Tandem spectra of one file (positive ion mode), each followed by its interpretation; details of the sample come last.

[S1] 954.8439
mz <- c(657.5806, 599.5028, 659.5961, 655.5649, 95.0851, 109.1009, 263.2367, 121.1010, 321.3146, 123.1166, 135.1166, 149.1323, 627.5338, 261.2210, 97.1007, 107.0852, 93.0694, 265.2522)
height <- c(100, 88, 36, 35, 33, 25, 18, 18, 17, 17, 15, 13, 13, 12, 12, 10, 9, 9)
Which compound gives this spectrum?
triacylglycerol; TG 58:5; C61H108O6; [M+NH4]+. Eluted at 28.5 min.

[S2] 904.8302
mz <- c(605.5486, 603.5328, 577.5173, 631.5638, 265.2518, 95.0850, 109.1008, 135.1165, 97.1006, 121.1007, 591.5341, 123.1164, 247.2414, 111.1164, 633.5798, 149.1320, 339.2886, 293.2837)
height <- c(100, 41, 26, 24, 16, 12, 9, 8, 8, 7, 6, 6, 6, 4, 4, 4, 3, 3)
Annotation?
[M+NH4]+ of TG 54:2, C57H106O6 (rule-based lipid annotation). Eluted at 28.9 min.

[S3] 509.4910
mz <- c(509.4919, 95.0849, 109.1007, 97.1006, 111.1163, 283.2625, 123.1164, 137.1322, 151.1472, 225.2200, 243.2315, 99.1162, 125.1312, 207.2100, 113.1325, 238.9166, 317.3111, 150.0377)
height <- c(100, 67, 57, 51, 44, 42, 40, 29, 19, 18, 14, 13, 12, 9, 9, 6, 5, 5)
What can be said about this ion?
Ion formula probably C33H65O3+. Estimated probability 0.66. Eluted at 28.6 min.

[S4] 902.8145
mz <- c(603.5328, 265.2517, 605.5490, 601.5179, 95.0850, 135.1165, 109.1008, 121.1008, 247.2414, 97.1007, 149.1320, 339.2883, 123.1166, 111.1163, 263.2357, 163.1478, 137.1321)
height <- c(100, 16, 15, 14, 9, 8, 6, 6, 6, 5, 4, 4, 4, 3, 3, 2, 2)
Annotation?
Level 3: TG 54:3 | C57H104O6 | [M+NH4]+. Eluted at 28.6 min.

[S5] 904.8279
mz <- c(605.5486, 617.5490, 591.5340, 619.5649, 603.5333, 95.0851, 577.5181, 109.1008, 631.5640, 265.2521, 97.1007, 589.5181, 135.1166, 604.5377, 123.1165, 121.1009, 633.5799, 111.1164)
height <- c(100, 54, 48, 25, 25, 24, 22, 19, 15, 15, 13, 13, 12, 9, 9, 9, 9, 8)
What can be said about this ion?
Lipid: TG 54:2 (C57H106O6, [M+NH4]+). Eluted at 28.8 min.

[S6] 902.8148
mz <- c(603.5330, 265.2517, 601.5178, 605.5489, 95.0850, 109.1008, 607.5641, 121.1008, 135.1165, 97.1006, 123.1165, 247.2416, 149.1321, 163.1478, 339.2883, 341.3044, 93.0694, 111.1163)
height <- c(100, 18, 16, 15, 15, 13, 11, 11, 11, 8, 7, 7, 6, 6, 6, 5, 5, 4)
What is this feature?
Lipid: TG 54:3 (C57H104O6, [M+NH4]+). Eluted at 28.7 min.

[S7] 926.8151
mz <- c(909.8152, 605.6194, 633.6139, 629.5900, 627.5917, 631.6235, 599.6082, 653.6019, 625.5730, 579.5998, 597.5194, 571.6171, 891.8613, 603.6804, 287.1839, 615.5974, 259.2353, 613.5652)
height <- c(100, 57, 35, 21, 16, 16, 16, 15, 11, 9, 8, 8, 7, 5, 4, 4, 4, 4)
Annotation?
Ion formula C59H108NO6+; adduct and structure open. Class: Glycerolipids. Estimated probability 0.98. Eluted at 28.3 min.

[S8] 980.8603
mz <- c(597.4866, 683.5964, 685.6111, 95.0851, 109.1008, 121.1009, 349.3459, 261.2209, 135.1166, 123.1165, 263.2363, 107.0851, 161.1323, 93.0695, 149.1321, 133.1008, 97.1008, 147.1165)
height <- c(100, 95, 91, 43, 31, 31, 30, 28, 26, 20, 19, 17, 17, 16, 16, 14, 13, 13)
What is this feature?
Lipid: TG 60:6 (C63H110O6, [M+NH4]+). Eluted at 28.6 min.

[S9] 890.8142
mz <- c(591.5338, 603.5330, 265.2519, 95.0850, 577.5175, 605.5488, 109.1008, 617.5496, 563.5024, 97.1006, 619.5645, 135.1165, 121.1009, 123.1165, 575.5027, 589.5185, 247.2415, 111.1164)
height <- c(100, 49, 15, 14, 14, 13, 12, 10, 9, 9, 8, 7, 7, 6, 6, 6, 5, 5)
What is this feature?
Level 3: TG 53:2 | C56H104O6 | [M+NH4]+. Eluted at 28.5 min.

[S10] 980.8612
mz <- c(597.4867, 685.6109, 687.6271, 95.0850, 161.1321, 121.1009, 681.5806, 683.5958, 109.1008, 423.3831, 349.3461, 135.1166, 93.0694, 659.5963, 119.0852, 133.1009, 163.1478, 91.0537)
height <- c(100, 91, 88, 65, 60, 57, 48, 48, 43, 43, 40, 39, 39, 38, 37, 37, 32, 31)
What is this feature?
Level 3: TG 60:6 | C63H110O6 | [M+NH4]+. Eluted at 28.7 min.

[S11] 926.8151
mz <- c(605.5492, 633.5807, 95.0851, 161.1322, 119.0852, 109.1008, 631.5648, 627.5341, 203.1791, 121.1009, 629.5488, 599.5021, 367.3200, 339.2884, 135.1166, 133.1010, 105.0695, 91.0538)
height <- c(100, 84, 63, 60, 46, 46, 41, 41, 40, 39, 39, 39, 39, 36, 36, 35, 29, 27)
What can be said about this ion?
[M+NH4]+ of TG 56:5, C59H104O6 (rule-based lipid annotation). Eluted at 28.3 min.

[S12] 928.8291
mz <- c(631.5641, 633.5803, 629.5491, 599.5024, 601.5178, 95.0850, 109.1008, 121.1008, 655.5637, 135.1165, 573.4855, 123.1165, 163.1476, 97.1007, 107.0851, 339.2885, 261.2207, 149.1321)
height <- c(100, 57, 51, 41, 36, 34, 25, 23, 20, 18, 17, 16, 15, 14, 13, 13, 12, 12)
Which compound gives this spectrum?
Level 3: TG 56:4 | C59H106O6 | [M+NH4]+. Eluted at 28.6 min.

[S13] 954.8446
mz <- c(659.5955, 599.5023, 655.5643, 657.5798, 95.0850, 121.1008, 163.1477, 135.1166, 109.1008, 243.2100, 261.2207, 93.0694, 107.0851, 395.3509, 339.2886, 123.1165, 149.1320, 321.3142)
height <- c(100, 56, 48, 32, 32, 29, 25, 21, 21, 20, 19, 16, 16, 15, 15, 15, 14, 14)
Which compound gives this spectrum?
triacylglycerol; TG 58:5; C61H108O6; [M+NH4]+. Eluted at 28.6 min.

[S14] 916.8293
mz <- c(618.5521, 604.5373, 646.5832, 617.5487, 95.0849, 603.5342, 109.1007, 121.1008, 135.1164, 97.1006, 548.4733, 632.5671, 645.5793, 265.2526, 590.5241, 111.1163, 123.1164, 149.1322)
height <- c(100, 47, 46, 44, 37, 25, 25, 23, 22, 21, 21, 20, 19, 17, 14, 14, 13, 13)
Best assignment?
triacylglycerol; TG 55:3; C58H106O6; [M+NH4]+. Eluted at 28.6 min.

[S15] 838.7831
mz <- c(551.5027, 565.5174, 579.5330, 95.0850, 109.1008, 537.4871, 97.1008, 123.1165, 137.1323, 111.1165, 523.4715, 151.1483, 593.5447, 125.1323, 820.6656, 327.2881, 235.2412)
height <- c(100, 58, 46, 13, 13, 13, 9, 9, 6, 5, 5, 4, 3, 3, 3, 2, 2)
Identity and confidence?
Level 3: TG 49:0 | C52H100O6 | [M+NH4]+. Eluted at 28.3 min.

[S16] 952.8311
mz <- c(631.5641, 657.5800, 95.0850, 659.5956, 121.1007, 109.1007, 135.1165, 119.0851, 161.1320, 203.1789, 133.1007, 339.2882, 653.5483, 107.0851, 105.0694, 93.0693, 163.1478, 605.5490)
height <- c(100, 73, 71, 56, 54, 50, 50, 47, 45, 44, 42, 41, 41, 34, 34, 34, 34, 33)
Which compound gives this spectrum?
Lipid: TG 58:6 (C61H106O6, [M+NH4]+). Eluted at 28.4 min.

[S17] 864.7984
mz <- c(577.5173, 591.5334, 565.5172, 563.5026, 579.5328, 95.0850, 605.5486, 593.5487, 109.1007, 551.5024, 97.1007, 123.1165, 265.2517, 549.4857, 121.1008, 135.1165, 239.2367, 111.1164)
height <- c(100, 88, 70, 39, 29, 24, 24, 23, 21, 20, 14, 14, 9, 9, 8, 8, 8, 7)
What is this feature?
Lipid: TG 51:1 (C54H102O6, [M+NH4]+). Eluted at 28.7 min.

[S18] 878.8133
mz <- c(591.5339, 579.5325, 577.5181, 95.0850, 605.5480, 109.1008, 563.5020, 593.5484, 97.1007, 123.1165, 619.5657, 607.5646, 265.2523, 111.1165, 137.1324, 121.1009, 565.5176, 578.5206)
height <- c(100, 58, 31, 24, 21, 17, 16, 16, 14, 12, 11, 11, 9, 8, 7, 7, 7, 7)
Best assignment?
[M+NH4]+ of TG 52:1, C55H104O6 (rule-based lipid annotation). Only the total of carbons and double bonds is known. Eluted at 28.7 min.

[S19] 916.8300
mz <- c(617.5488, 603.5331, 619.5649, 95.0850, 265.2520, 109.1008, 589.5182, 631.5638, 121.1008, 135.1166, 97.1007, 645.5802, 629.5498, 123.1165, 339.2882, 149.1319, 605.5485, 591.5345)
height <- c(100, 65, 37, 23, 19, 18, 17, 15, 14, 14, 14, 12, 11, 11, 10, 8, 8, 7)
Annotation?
triacylglycerol; TG 55:3; C58H106O6; [M+NH4]+. Sum composition; the individual chains are not resolved. Eluted at 28.8 min.

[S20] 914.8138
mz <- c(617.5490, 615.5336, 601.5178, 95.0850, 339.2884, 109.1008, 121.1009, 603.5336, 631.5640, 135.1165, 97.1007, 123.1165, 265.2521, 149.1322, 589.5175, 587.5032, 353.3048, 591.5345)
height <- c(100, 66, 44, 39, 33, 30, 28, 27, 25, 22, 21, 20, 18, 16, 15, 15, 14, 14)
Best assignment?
triacylglycerol; TG 55:4; C58H104O6; [M+NH4]+. Eluted at 28.3 min.

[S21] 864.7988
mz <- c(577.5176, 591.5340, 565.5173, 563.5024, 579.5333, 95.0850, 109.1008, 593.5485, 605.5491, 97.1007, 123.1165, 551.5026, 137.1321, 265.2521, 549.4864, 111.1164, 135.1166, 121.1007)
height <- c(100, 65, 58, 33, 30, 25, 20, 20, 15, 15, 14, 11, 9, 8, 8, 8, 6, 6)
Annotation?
Level 3: TG 51:1 | C54H102O6 | [M+NH4]+. Eluted at 28.5 min.

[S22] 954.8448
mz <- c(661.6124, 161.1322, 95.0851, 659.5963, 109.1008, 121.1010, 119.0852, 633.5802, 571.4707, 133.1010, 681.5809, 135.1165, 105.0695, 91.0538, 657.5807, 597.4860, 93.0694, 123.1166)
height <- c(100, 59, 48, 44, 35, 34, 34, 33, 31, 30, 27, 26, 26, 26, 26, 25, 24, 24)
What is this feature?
[M+NH4]+ of TG 58:5, C61H108O6 (rule-based lipid annotation). Eluted at 28.8 min.

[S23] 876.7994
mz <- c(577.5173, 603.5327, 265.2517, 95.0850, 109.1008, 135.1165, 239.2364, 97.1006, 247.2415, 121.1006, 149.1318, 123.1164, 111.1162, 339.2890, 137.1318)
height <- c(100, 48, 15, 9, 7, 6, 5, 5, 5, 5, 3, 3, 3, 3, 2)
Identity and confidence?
triacylglycerol; TG 52:2; C55H102O6; [M+NH4]+. Eluted at 28.4 min.

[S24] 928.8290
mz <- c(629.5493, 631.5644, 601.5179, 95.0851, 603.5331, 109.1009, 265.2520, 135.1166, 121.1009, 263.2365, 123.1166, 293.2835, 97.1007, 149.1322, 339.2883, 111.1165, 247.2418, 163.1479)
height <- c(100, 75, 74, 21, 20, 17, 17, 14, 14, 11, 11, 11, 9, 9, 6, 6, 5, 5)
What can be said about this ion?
triacylglycerol; TG 56:4; C59H106O6; [M+NH4]+. Eluted at 28.4 min.

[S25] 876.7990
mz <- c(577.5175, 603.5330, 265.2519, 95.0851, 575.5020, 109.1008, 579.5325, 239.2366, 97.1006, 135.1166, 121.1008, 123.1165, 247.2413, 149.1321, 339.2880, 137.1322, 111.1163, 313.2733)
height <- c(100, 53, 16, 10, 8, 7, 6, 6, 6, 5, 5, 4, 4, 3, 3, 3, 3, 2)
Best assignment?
[M+NH4]+ of TG 52:2, C55H102O6 (rule-based lipid annotation). Eluted at 28.5 min.

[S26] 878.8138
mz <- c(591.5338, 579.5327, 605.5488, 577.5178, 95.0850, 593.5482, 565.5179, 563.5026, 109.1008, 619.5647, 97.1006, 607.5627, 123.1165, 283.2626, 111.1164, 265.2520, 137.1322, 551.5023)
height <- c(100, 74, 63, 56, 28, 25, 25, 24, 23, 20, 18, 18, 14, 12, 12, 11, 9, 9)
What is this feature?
Lipid: TG 52:1 (C55H104O6, [M+NH4]+). Only the total of carbons and double bonds is known. Eluted at 28.9 min.

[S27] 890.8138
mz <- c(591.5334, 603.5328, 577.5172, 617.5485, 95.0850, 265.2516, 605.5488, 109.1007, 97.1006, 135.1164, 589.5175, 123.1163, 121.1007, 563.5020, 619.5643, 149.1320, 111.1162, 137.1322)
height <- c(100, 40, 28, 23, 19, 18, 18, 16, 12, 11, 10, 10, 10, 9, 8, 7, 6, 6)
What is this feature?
Lipid: TG 53:2 (C56H104O6, [M+NH4]+). Sum composition; the individual chains are not resolved. Eluted at 28.7 min.

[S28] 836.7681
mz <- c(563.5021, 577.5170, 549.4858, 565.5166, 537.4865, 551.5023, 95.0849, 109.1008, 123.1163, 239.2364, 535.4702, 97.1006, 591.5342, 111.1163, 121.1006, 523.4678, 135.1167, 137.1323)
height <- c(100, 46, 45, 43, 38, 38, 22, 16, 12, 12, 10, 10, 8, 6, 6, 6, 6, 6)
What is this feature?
triacylglycerol; TG 49:1; C52H98O6; [M+NH4]+. Eluted at 28.3 min.

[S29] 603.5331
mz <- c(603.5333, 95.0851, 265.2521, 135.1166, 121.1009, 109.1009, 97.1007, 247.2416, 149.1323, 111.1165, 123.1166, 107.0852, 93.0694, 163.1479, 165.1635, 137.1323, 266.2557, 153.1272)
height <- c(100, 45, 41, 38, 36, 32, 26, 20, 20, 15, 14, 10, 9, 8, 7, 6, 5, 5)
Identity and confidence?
Ion formula C39H71O4+; adduct and structure open. Class: Glycerolipids. Estimated probability 1.00. Eluted at 28.4 min.

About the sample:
Source given for the study: soil microbial community
MS platform: LTQ Orbitrap Velos Pro
Time: 180 min after wet-up
Method: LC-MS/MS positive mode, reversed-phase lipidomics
Material: arid grassland soil
Treatment: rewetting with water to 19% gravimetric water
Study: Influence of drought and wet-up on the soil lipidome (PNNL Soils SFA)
Tags: soil lipidomics, drought, wet-up
